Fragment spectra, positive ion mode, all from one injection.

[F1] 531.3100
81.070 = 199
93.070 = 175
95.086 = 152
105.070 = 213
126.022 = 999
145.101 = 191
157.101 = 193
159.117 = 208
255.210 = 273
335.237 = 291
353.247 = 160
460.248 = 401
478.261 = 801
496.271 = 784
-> Level 3: related to the [M+NH4]+ ion of a known compound, CC(CCC(=O)O)C1CCC2C3C(O)CC4CC(NCCS(=O)(=O)O)CCC4(C)C3CCC12C, with +O -H2 (+13.9793 Da). Formula C26H43NO7S, [M+NH4]+. The scaffold is a hypothesis. Retention 338 s.
Fragment ions: 81.070: C6H9+; 93.070: C7H9+; 95.086: C7H11+; 105.070: C8H9+; 126.022: C2H8NO3S+; 145.101: C11H13+; 159.117: C12H15+; 460.248: C23H40O7S+•; 478.261: C26H40NO5S+; 496.271: C26H42NO6S+

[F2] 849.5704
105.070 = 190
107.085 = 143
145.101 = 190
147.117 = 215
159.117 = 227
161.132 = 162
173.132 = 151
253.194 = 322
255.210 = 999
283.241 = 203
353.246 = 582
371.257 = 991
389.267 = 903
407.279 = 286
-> The ion is C48H81O12+. Likely class: Steroids and steroid derivatives. (p = 0.96). Retention 339 s.
Fragment ions: 105.070: C8H9+; 107.085: C8H11+; 145.101: C11H13+; 147.117: C11H15+; 159.117: C12H15+; 161.132: C12H17+; 173.132: C13H17+; 253.194: C19H25+; 255.210: C19H27+; 283.241: C21H31+; 353.246: C24H33O2+; 371.257: C24H35O3+; 389.267: C24H37O4+; 407.279: C24H39O5+

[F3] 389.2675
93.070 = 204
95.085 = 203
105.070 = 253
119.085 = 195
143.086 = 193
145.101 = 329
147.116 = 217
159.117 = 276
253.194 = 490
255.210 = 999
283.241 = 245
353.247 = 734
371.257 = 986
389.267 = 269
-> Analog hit: 9-acetyl-17-hydroxy-10,14-dimethyl-20-oxahexacyclo[11.9.0.0<2,10>.0<4,9>.0<14, 19>.0<19,21>]docosane | CC(=O)C12CCCCC1CC1C3CC4OC45CC(O)CCC5(C)C3CCC12C | [M+H]+ | delta +1.9793 | +O -CH2. That gives C24H36O4 ([M+H]+). The formula is firmer than the structure. Possibly an in-source product of F2. Retention 339 s.
Fragment ions: 93.070: C7H9+; 95.085: C7H11+; 105.070: C8H9+; 119.085: C9H11+; 143.086: C11H11+; 145.101: C11H13+; 147.116: C11H15+; 159.117: C12H15+; 353.247: C24H33O2+; 371.257: C24H35O3+; 389.267: precursor

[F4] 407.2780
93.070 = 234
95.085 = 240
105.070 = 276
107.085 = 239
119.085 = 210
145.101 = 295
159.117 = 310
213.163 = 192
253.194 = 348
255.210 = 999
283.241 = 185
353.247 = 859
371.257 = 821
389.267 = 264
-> The ion is C24H39O5+. Likely class: Steroids and steroid derivatives. (p = 1.00). Retention 340 s.
Fragment ions: 93.070: C7H9+; 95.085: C7H11+; 105.070: C8H9+; 107.085: C8H11+; 119.085: C9H11+; 145.101: C11H13+; 159.117: C12H15+; 213.163: C16H21+; 255.210: C19H27+; 283.241: C21H31+; 353.247: C24H33O2+; 371.257: C24H35O3+; 389.267: C24H37O4+

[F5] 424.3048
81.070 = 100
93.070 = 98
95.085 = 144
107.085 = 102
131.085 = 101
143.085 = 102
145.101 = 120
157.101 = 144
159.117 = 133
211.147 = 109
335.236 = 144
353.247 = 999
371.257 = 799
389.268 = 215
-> Tentative: 3-Dehydrocholic acid (C24H38O5, [M+NH4]+), CC(CCC(=O)O)C1CCC2C3C(O)CC4CC(=O)CCC4(C)C3CC(O)C12C, or a close isomer. Belongs to Lipids and lipid-like molecules / Steroids and steroid derivatives. Retention 342 s.
Fragment ions: 81.070: C6H9+; 93.070: C7H9+; 95.085: C7H11+; 107.085: C8H11+; 131.085: C10H11+; 143.085: C11H11+; 145.101: C11H13+; 157.101: C12H13+; 159.117: C12H15+; 211.147: C16H19+; 335.236: C24H31O+; 353.247: C24H33O2+; 371.257: C24H35O3+

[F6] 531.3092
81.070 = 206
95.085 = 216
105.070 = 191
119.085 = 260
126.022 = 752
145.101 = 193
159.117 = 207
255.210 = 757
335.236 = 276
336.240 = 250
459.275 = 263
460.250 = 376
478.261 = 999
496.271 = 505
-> Likely formula C26H43NO7S ([M+NH4]+, ion C26H47N2O7S+). Likely class: Steroids and steroid derivatives. (p = 0.97). Retention 342 s.
Fragment ions: 81.070: C6H9+; 95.085: C7H11+; 105.070: C8H9+; 119.085: C9H11+; 126.022: C2H8NO3S+; 145.101: C11H13+; 159.117: C12H15+; 255.210: C19H27+; 336.240: C19H32N2O3+•; 459.275: C24H43O6S+; 460.250: C26H38NO4S+; 478.261: C26H40NO5S+; 496.271: C26H42NO6S+

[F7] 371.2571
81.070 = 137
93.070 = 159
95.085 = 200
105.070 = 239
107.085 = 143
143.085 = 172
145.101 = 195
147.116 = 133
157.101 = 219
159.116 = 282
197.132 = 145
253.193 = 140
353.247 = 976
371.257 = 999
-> Level 3: related to the [M+H-H2O]+ ion of 9-acetyl-17-hydroxy-10,14-dimethyl-20-oxahexacyclo[11.9.0.0<2,10>.0<4,9>.0<14, 19>.0<19,21>]docosane, CC(=O)C12CCCCC1CC1C3CC4OC45CC(O)CCC5(C)C3CCC12C, with +O -CH2 (+1.9793 Da). That gives C24H35O3+. The scaffold is a hypothesis. Possibly an in-source product of F5. Retention 344 s.
Fragment ions: 81.070: C6H9+; 93.070: C7H9+; 95.085: C7H11+; 105.070: C8H9+; 107.085: C8H11+; 143.085: C11H11+; 145.101: C11H13+; 147.116: C11H15+; 157.101: C12H13+; 159.116: C12H15+; 197.132: C15H17+; 353.247: C24H33O2+; 371.257: precursor

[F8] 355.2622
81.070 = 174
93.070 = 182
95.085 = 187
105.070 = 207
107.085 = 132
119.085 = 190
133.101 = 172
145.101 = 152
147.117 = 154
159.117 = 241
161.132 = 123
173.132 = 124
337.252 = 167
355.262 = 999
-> The ion is C24H35O2+. Likely class: Steroids and steroid derivatives. May be an in-source fragment. (p = 1.00). Retention 344 s.
Fragment ions: 81.070: C6H9+; 93.070: C7H9+; 95.085: C7H11+; 105.070: C8H9+; 107.085: C8H11+; 119.085: C9H11+; 133.101: C10H13+; 145.101: C11H13+; 147.117: C11H15+; 159.117: C12H15+; 161.132: C12H17+; 173.132: C13H17+; 337.252: C24H33O+; 355.262: precursor

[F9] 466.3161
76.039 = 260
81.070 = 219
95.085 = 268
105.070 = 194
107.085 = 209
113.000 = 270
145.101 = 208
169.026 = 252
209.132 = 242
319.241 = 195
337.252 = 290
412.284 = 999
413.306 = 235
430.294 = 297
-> Tentative: glycocholic acid (C26H43NO6, [M+H]+), CC(CCC(=O)NCC(=O)O)C1CCC2C3C(O)CC4CC(O)CCC4(C)C3CC(O)C12C, or a close isomer. Compound class: Lipids and lipid-like molecules > Steroids and steroid derivatives. Retention 344 s.
Fragment ions: 76.039: C2H6NO2+; 81.070: C6H9+; 95.085: C7H11+; 105.070: C8H9+; 107.085: C8H11+; 145.101: C11H13+; 209.132: C16H17+; 319.241: C24H31+; 337.252: C24H33O+; 412.284: C26H38NO3+; 430.294: C26H40NO4+

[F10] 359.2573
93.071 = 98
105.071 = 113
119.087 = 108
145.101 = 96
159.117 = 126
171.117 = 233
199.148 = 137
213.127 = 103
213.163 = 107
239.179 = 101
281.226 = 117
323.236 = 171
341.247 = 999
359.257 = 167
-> The ion is C23H35O3+. Likely class: Steroids and steroid derivatives. May be an in-source fragment. (p = 1.00). Retention 345 s.
Fragment ions: 145.101: C11H13+; 159.117: C12H15+; 171.117: C13H15+; 199.148: C15H19+; 213.127: C15H17O+; 213.163: C16H21+; 239.179: C18H23+; 281.226: C21H29+; 323.236: C23H31O+; 341.247: C23H33O2+; 359.257: precursor

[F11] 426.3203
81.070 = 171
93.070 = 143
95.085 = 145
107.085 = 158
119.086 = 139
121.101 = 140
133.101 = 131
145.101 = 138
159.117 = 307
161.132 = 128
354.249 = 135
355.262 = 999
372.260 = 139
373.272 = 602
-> C24H40O5, seen as [M+NH4]+. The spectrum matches cholic acid, CC(CCC(=O)O)C1CCC2C3C(O)CC4CC(O)CCC4(C)C3CC(O)C12C (MSI level 2). (Lipids and lipid-like molecules / Steroids and steroid derivatives). Retention 345 s.
Fragment ions: 81.070: C6H9+; 93.070: C7H9+; 95.085: C7H11+; 107.085: C8H11+; 119.086: C9H11+; 121.101: C9H13+; 133.101: C10H13+; 145.101: C11H13+; 159.117: C12H15+; 161.132: C12H17+; 355.262: C24H35O2+; 373.272: C24H37O3+

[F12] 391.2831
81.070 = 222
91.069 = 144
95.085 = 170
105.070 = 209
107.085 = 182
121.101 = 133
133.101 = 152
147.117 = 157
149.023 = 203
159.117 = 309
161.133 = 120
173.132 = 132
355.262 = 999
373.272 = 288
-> The ion is C24H39O4+. Likely class: Steroids and steroid derivatives. (p = 1.00). Retention 345 s.
Fragment ions: 81.070: C6H9+; 95.085: C7H11+; 105.070: C8H9+; 107.085: C8H11+; 121.101: C9H13+; 133.101: C10H13+; 147.117: C11H15+; 149.023: C8H5O3+; 159.117: C12H15+; 161.133: C12H17+; 173.132: C13H17+; 355.262: C24H35O2+; 373.272: C24H37O3+

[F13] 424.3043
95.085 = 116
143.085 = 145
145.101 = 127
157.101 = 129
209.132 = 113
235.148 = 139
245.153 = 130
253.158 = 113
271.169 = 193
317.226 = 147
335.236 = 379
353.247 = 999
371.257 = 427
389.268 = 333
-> The ion is C24H42NO5+. Likely class: Steroids and steroid derivatives. (p = 1.00). Retention 346 s.
Fragment ions: 95.085: C7H11+; 143.085: C11H11+; 145.101: C11H13+; 157.101: C12H13+; 209.132: C16H17+; 335.236: C24H31O+; 353.247: C24H33O2+; 371.257: C24H35O3+; 389.268: C24H37O4+

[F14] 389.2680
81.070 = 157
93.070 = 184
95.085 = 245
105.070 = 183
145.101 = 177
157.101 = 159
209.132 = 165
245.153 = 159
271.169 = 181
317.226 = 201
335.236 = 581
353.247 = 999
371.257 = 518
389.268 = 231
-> The ion is C24H37O4+. Likely class: Steroids and steroid derivatives. (p = 1.00). Retention 347 s.
Fragment ions: 81.070: C6H9+; 93.070: C7H9+; 95.085: C7H11+; 105.070: C8H9+; 145.101: C11H13+; 157.101: C12H13+; 209.132: C16H17+; 245.153: C16H21O2+; 271.169: C18H23O2+; 317.226: C24H29+; 335.236: C24H31O+; 353.247: C24H33O2+; 371.257: C24H35O3+; 389.268: precursor

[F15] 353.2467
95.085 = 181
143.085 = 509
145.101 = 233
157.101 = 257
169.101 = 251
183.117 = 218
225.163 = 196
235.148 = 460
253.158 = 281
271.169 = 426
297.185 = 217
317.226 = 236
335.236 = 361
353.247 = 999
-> The ion is C24H33O2+. Likely class: Steroids and steroid derivatives. May be an in-source fragment. (p = 0.99). Retention 348 s.
Fragment ions: 95.085: C7H11+; 143.085: C11H11+; 145.101: C11H13+; 157.101: C12H13+; 169.101: C13H13+; 183.117: C14H15+; 225.163: C17H21+; 235.148: C18H19+; 253.158: C18H21O+; 271.169: C18H23O2+; 297.185: C20H25O2+; 317.226: C24H29+; 335.236: C24H31O+; 353.247: precursor

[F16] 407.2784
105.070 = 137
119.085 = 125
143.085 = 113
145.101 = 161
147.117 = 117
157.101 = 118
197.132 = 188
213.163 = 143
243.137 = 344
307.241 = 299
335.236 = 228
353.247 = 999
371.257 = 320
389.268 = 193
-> C24H38O5, seen as [M+H]+. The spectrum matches 3-alpha-7-beta-12-keto, CC(CCC(=O)O)C1CCC2C3C(O)CC4CC(O)CCC4(C)C3CC(=O)C12C (MSI level 2). Class: Lipids and lipid-like molecules > Steroids and steroid derivatives. Retention 348 s.
Fragment ions: 105.070: C8H9+; 119.085: C9H11+; 143.085: C11H11+; 145.101: C11H13+; 147.117: C11H15+; 157.101: C12H13+; 197.132: C15H17+; 213.163: C16H21+; 307.241: C23H31+; 335.236: C24H31O+; 353.247: C24H33O2+; 371.257: C24H35O3+; 389.268: C24H37O4+

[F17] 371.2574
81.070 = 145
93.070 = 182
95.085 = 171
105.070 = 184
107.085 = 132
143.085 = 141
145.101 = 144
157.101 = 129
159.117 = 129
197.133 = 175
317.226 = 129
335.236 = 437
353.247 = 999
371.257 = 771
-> The ion is C24H35O3+. Likely class: Steroids and steroid derivatives. May be an in-source fragment. (p = 1.00). Retention 348 s.
Fragment ions: 81.070: C6H9+; 93.070: C7H9+; 95.085: C7H11+; 105.070: C8H9+; 107.085: C8H11+; 143.085: C11H11+; 145.101: C11H13+; 157.101: C12H13+; 159.117: C12H15+; 197.133: C15H17+; 317.226: C24H29+; 335.236: C24H31O+; 353.247: C24H33O2+; 371.257: precursor

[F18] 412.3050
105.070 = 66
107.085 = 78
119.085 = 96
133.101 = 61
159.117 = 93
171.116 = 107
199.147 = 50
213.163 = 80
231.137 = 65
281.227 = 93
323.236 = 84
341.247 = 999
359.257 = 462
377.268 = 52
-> The ion is C23H42NO5+. Likely class: Steroids and steroid derivatives. (p = 1.00). Retention 348 s.
Fragment ions: 105.070: C8H9+; 107.085: C8H11+; 119.085: C9H11+; 133.101: C10H13+; 159.117: C12H15+; 171.116: C13H15+; 199.147: C15H19+; 213.163: C16H21+; 281.227: C21H29+; 323.236: C23H31O+; 341.247: C23H33O2+; 359.257: C23H35O3+; 377.268: C23H37O4+

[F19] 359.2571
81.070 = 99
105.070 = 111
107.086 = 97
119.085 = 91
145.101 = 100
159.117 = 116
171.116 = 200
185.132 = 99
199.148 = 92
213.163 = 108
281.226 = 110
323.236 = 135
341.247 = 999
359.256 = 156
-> The ion is C23H35O3+. Likely class: Steroids and steroid derivatives. May be an in-source fragment. (p = 1.00). Retention 349 s.
Fragment ions: 81.070: C6H9+; 105.070: C8H9+; 107.086: C8H11+; 119.085: C9H11+; 145.101: C11H13+; 159.117: C12H15+; 171.116: C13H15+; 185.132: C14H17+; 199.148: C15H19+; 213.163: C16H21+; 281.226: C21H29+; 323.236: C23H31O+; 341.247: C23H33O2+; 359.256: precursor

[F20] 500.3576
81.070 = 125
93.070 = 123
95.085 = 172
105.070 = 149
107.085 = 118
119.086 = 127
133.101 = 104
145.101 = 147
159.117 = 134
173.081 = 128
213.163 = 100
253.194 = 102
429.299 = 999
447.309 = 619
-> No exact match. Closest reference: trihydroxycholestanoic acid, CC(CCCC(C)C1CCC2C3C(O)CC4CC(O)CCC4(C)C3CC(O)C12C)C(=O)O ([M+NH4]+ 468.3684), shifted by +31.9898 (+O2). Ion C27H50NO7+, neutral C27H46O7. Likely change: two more oxygens. The link is tentative. Retention 349 s.
Fragment ions: 81.070: C6H9+; 93.070: C7H9+; 95.085: C7H11+; 105.070: C8H9+; 107.085: C8H11+; 119.086: C9H11+; 133.101: C10H13+; 145.101: C11H13+; 159.117: C12H15+; 213.163: C16H21+; 253.194: C19H25+; 429.299: C27H41O4+; 447.309: C27H43O5+

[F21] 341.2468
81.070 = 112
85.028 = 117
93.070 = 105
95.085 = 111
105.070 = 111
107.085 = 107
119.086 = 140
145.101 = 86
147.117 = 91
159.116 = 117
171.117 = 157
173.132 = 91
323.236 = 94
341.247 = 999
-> The ion is C23H33O2+. Likely class: Steroids and steroid derivatives. (p = 1.00). Retention 349 s.
Fragment ions: 81.070: C6H9+; 85.028: C4H5O2+; 93.070: C7H9+; 95.085: C7H11+; 105.070: C8H9+; 107.085: C8H11+; 119.086: C9H11+; 145.101: C11H13+; 147.117: C11H15+; 159.116: C12H15+; 171.117: C13H15+; 173.132: C13H17+; 323.236: C23H31O+; 341.247: precursor

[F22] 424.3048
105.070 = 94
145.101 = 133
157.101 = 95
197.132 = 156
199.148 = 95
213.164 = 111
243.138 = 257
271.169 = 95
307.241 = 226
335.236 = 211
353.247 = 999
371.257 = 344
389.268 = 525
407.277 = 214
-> The ion is C24H42NO5+. Likely class: Steroids and steroid derivatives. (p = 1.00). Retention 350 s.
Fragment ions: 105.070: C8H9+; 145.101: C11H13+; 157.101: C12H13+; 197.132: C15H17+; 199.148: C15H19+; 213.164: C16H21+; 307.241: C23H31+; 335.236: C24H31O+; 353.247: C24H33O2+; 371.257: C24H35O3+; 389.268: C24H37O4+; 407.277: C24H39O5+

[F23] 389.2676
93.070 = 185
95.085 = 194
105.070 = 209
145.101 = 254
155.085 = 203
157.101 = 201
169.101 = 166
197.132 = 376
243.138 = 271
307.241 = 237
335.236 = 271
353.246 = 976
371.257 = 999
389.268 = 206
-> The ion is C24H37O4+. Likely class: Steroids and steroid derivatives. May be an in-source fragment. (p = 1.00). Retention 351 s.
Fragment ions: 93.070: C7H9+; 95.085: C7H11+; 105.070: C8H9+; 145.101: C11H13+; 155.085: C12H11+; 157.101: C12H13+; 169.101: C13H13+; 197.132: C15H17+; 243.138: C16H19O2+; 307.241: C23H31+; 335.236: C24H31O+; 353.246: C24H33O2+; 371.257: C24H35O3+; 389.268: precursor

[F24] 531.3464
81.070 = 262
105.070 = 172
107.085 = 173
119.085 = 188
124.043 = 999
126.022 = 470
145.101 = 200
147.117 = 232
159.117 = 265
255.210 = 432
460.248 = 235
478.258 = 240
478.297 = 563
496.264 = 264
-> Tentative composition C27H51N2O6S+. (p = 0.66). Retention 351 s.
Fragment ions: 81.070: C6H9+; 105.070: C8H9+; 107.085: C8H11+; 119.085: C9H11+; 124.043: C3H10NO2S+; 126.022: C2H8NO3S+; 145.101: C11H13+; 147.117: C11H15+; 159.117: C12H15+; 255.210: C19H27+; 478.297: C27H44NO4S+
Ranked candidates for C27H47NO6S [M+NH4]+: CC(CCC(=O)NCCS(=O)(=O)O)C1CCC2C3C(CCC12C)C1(C)CCC(O)CC1CC3(C)O 27%; CC(CCC(=O)NCCS(=O)(=O)O)C1CCC2C3CCC4CC(O)CC(C)C4(C)C3CC(O)C12C 10%; CC(CCC(=O)NCCS(=O)(=O)O)C1CCC2C3C(O)C(C)C4CC(O)CCC4(C)C3CCC12C 9%; CC(CCC(=O)NCCS(=O)(=O)O)C1CCC2C3C(O)CC4(C)CC(O)CCC4(C)C3CCC12C 3%; none of these 51%

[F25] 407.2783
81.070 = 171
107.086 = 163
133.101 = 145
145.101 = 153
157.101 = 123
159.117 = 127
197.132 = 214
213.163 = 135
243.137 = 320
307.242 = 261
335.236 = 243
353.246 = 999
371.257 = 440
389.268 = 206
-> [M+H]+ of 3-alpha-7-beta-12-keto (C24H38O5); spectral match. CC(CCC(=O)O)C1CCC2C3C(O)CC4CC(O)CCC4(C)C3CC(=O)C12C. Belongs to Steroids and steroid derivatives. Co-elutes with F22, which gives this ion as a fragment: possibly formed in the source. Retention 352 s.
Fragment ions: 81.070: C6H9+; 107.086: C8H11+; 133.101: C10H13+; 145.101: C11H13+; 157.101: C12H13+; 159.117: C12H15+; 197.132: C15H17+; 213.163: C16H21+; 307.242: C23H31+; 335.236: C24H31O+; 353.246: C24H33O2+; 371.257: C24H35O3+; 389.268: C24H37O4+

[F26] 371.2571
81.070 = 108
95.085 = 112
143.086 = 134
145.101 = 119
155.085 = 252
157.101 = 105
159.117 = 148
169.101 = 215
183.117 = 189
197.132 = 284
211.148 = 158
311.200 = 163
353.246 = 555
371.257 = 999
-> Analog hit: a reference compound | CC(CCC(=O)O)C1CCC2(O)C3C(O)CC4CC(O)CCC4(C)C3CCC12C | [M+H-2H2O]+ | delta -2.0157 | -H2. That gives C24H35O3+. Treat the relationship as a lead only. Co-elutes with F22, which gives this ion as a fragment: possibly formed in the source. Retention 352 s.
Fragment ions: 95.085: C7H11+; 143.086: C11H11+; 145.101: C11H13+; 155.085: C12H11+; 157.101: C12H13+; 159.117: C12H15+; 169.101: C13H13+; 183.117: C14H15+; 197.132: C15H17+; 211.148: C16H19+; 311.200: C21H27O2+; 353.246: C24H33O2+; 371.257: precursor

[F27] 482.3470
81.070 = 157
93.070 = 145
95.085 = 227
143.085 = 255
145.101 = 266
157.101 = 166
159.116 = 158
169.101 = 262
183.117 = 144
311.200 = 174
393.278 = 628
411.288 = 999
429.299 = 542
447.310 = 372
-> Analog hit: 3-Dehydrocholic acid | CC(CCC(=O)O)C1CCC2C3C(O)CC4CC(=O)CCC4(C)C3CC(O)C12C | [M+NH4]+ | delta +58.0419 | +C3H6O. Likely C27H44O6, observed as [M+NH4]+. The formula is firmer than the structure. Retention 352 s.
Fragment ions: 81.070: C6H9+; 93.070: C7H9+; 95.085: C7H11+; 143.085: C11H11+; 145.101: C11H13+; 157.101: C12H13+; 159.116: C12H15+; 169.101: C13H13+; 183.117: C14H15+; 393.278: C27H37O2+; 411.288: C27H39O3+; 429.299: C27H41O4+

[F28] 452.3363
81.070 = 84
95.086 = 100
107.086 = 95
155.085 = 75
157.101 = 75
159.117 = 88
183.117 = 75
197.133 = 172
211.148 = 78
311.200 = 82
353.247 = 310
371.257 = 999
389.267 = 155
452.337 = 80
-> The ion is C26H46NO5+. Likely class: Steroids and steroid derivatives. (p = 0.98). Retention 352 s.
Fragment ions: 81.070: C6H9+; 95.086: C7H11+; 107.086: C8H11+; 155.085: C12H11+; 157.101: C12H13+; 159.117: C12H15+; 183.117: C14H15+; 197.133: C15H17+; 211.148: C16H19+; 353.247: C24H33O2+; 371.257: C24H35O3+; 389.267: C24H37O4+; 452.337: precursor

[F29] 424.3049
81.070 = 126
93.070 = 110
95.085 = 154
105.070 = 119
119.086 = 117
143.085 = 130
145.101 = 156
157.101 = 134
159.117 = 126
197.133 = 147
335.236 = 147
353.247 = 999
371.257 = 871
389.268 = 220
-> C24H38O5, [M+NH4]+: 3-Dehydrocholic acid or an isomer (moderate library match). CC(CCC(=O)O)C1CCC2C3C(O)CC4CC(=O)CCC4(C)C3CC(O)C12C. Belongs to Lipids and lipid-like molecules > Steroids and steroid derivatives. Retention 353 s.
Fragment ions: 81.070: C6H9+; 93.070: C7H9+; 95.085: C7H11+; 105.070: C8H9+; 119.086: C9H11+; 143.085: C11H11+; 145.101: C11H13+; 157.101: C12H13+; 159.117: C12H15+; 197.133: C15H17+; 335.236: C24H31O+; 353.247: C24H33O2+; 371.257: C24H35O3+

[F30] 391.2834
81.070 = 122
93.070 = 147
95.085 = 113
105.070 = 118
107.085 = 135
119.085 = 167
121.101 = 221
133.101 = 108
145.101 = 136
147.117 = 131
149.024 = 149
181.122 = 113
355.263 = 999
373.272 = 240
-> cholic acid, C24H40O5, [M+H-H2O]+, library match (level 2). SMILES CC(CCC(=O)O)C1CCC2C3C(O)CC4CC(O)CCC4(C)C3CC(O)C12C. Class: Lipids and lipid-like molecules / Steroids and steroid derivatives. Retention 353 s.
Fragment ions: 81.070: C6H9+; 93.070: C7H9+; 95.085: C7H11+; 105.070: C8H9+; 107.085: C8H11+; 119.085: C9H11+; 121.101: C9H13+; 133.101: C10H13+; 145.101: C11H13+; 147.117: C11H15+; 355.263: C24H35O2+; 373.272: C24H37O3+

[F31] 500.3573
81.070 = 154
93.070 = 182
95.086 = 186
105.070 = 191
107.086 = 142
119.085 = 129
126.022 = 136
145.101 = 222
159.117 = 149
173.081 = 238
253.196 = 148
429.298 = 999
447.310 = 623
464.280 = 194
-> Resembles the [M+NH4]+ spectrum of trihydroxycholestanoic acid (CC(CCCC(C)C1CCC2C3C(O)CC4CC(O)CCC4(C)C3CC(O)C12C)C(=O)O, m/z 468.3684); the precursor differs by +O2. That gives C27H46O7 ([M+NH4]+). Probably two more oxygens; the site is not known. Treat the relationship as a lead only. Retention 353 s.
Fragment ions: 81.070: C6H9+; 93.070: C7H9+; 95.086: C7H11+; 105.070: C8H9+; 107.086: C8H11+; 119.085: C9H11+; 145.101: C11H13+; 159.117: C12H15+; 429.298: C27H41O4+; 447.310: C27H43O5+

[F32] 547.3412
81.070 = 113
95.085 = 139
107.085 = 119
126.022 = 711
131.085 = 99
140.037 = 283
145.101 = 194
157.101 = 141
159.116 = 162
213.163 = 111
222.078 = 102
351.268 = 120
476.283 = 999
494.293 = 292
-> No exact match. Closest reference: Taurocholic acid, CC(CCC(=O)NCCS(=O)(=O)O)C1CCC2C3C(O)CC4CC(O)CCC4(C)C3CC(O)C12C ([M+NH4]+ 533.3255), shifted by +14.0157 (+CH2). So [M+NH4]+ of C27H47NO7S. Likely change: one more CH2 (methylated form or homolog). The formula is firmer than the structure. Retention 354 s.
Fragment ions: 81.070: C6H9+; 95.085: C7H11+; 107.085: C8H11+; 126.022: C2H8NO3S+; 131.085: C10H11+; 140.037: C3H10NO3S+; 145.101: C11H13+; 157.101: C12H13+; 159.116: C12H15+; 213.163: C16H21+; 222.078: C14H10N2O+•; 476.283: C27H42NO4S+; 494.293: C27H44NO5S+

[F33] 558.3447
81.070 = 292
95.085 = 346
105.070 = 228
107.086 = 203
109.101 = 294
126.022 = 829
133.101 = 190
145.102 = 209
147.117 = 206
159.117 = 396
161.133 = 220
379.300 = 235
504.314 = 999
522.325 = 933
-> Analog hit: Taurodeoxycholic acid | CC(CCC(=O)NCCS(=O)(=O)O)C1CCC2C3CCC4CC(O)CCC4(C)C3CC(O)C12C | [M+H]+ | delta +58.0419 | +C3H6O. That gives C29H51NO7S ([M+H]+). The scaffold is a hypothesis. Retention 354 s.
Fragment ions: 81.070: C6H9+; 95.085: C7H11+; 105.070: C8H9+; 107.086: C8H11+; 109.101: C8H13+; 126.022: C2H8NO3S+; 133.101: C10H13+; 145.102: C11H13+; 147.117: C11H15+; 159.117: C12H15+; 379.300: C27H39O+; 522.325: C29H48NO5S+

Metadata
Source: Mus musculus
MS platform: Q Exactive
Material: gallbladder
Extract: 70% methanol
Genotype: Baat knockout
Dataset: BAAT knockout mouse metabolome
